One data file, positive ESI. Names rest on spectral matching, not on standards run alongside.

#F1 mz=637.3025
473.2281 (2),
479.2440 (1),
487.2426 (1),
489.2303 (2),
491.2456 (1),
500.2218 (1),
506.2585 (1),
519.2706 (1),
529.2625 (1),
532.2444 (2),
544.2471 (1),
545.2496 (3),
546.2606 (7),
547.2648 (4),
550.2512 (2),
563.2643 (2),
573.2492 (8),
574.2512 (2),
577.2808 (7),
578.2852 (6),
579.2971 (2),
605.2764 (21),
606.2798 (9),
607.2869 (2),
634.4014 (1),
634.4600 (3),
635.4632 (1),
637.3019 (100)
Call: C37H41N4O6+; most likely C37H40N4O6 as [M+H]+. No structure assigned. Likely class: Tetrapyrroles and derivatives. RT 4.4 min.
Candidates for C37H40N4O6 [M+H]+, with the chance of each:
  17% C=Cc1c(C)c2cc3nc(c(CC(=O)OC)c4nc(cc5[nH]c(cc1[nH]2)c(C)c5CC)C(C)=C4C(=O)OC)C(=CCC(=O)OC)C3C
  5% C=Cc1c2[nH]c(c1C)C=C1NC(=C3c4[nH]c(c(C)c4C(=O)C3C(=O)OC)C=c3[nH]c(c(C=O)c3CC)=C2)C(CCC(=O)OCC)C1C
  78% none of these
Peaks:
  500.2218 C34H30NO3+
  506.2585 C36H32N3+
  532.2444 C30H34N3O6+
  544.2471 C36H34NO4+ loss of CH7N3O2
  546.2606 C31H36N3O6+ loss of C6H5N
  563.2643 C34H35N4O4+ loss of C3H6O2
  573.2492 C35H33N4O4+ loss of C2H8O2
  577.2808 C35H37N4O4+ loss of C2H4O2
  579.2971 C35H39N4O4+ loss of C2H2O2
  605.2764 C36H37N4O5+ loss of CH4O

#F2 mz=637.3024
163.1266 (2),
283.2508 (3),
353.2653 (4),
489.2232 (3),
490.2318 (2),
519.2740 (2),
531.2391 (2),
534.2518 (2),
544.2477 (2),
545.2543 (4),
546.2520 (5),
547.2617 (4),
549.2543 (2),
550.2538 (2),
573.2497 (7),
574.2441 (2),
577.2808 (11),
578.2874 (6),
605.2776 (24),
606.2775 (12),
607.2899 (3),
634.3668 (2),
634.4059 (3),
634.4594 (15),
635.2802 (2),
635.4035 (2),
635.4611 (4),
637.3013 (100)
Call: C37H41N4O6+; most likely C37H40N4O6 as [M+H]+. No structure assigned. Likely class: Tetrapyrroles and derivatives. RT 4.5 min.
Candidates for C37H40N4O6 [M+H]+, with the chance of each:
  17% C=Cc1c(C)c2cc3nc(c(CC(=O)OC)c4nc(cc5[nH]c(cc1[nH]2)c(C)c5CC)C(C)=C4C(=O)OC)C(=CCC(=O)OC)C3C
  5% C=Cc1c2[nH]c(c1C)C=C1NC(=C3c4[nH]c(c(C)c4C(=O)C3C(=O)OC)C=c3[nH]c(c(C=O)c3CC)=C2)C(CCC(=O)OCC)C1C
  78% none of these
Peaks:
  490.2318 C28H32N3O5+
  531.2391 C33H31N4O3+
  544.2477 C36H34NO4+ loss of CH7N3O2
  545.2543 C34H33N4O3+ loss of C3H8O3
  546.2520 C35H34N2O4+•
  573.2497 C35H33N4O4+ loss of C2H8O2
  577.2808 C35H37N4O4+ loss of C2H4O2
  578.2874 C35H38N4O4+•
  605.2776 C36H37N4O5+ loss of CH4O
  607.2899 C36H39N4O5+ loss of CH2O
  637.3013 precursor

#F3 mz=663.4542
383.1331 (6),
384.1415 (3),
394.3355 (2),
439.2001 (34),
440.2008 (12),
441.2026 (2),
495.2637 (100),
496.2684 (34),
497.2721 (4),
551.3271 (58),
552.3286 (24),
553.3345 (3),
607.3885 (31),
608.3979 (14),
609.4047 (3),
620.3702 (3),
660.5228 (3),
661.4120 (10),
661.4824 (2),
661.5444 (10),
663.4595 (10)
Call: C42H63O4P, seen as [M+H]+. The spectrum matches Tris(2,4-di-tert-butylphenyl)phosphate, CC(C)(C)c1ccc(OP(=O)(Oc2ccc(C(C)(C)C)cc2C(C)(C)C)Oc2ccc(C(C)(C)C)cc2C(C)(C)C)c(C(C)(C)C)c1 (MSI level 2). Belongs to Organic acids and derivatives > Organic phosphoric acids and derivatives. RT 8.0 min.
Peaks:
  551.3271 C34H48O4P+
  608.3979 C38H57O4P+•
  663.4595 precursor

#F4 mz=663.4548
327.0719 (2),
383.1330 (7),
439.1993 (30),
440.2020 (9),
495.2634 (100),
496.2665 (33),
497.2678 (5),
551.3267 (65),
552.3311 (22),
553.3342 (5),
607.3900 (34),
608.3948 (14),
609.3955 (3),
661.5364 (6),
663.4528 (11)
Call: [M+H]+, C42H63O4P, CC(C)(C)c1ccc(OP(=O)(Oc2ccc(C(C)(C)C)cc2C(C)(C)C)Oc2ccc(C(C)(C)C)cc2C(C)(C)C)c(C(C)(C)C)c1, Tris(2,4-di-tert-butylphenyl)phosphate [level 2]. Compound class: Organic acids and derivatives > Organic phosphoric acids and derivatives. RT 8.1 min.
Peaks:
  551.3267 C34H48O4P+
  607.3900 C38H56O4P+ loss of C4H8
  663.4528 precursor

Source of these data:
Source: Moorena sp.
Mass spectrometer: impact HD
Latitude and longitude as deposited: 14.28 S, 170.64 W
Setting: American Samoa
Material: cyanobacterial biomass
Extract: dichloromethane-methanol (2:1)
Dataset: Moorena bouillonii extracts
Keywords: Cyanobacterium, Moorena bouillonii
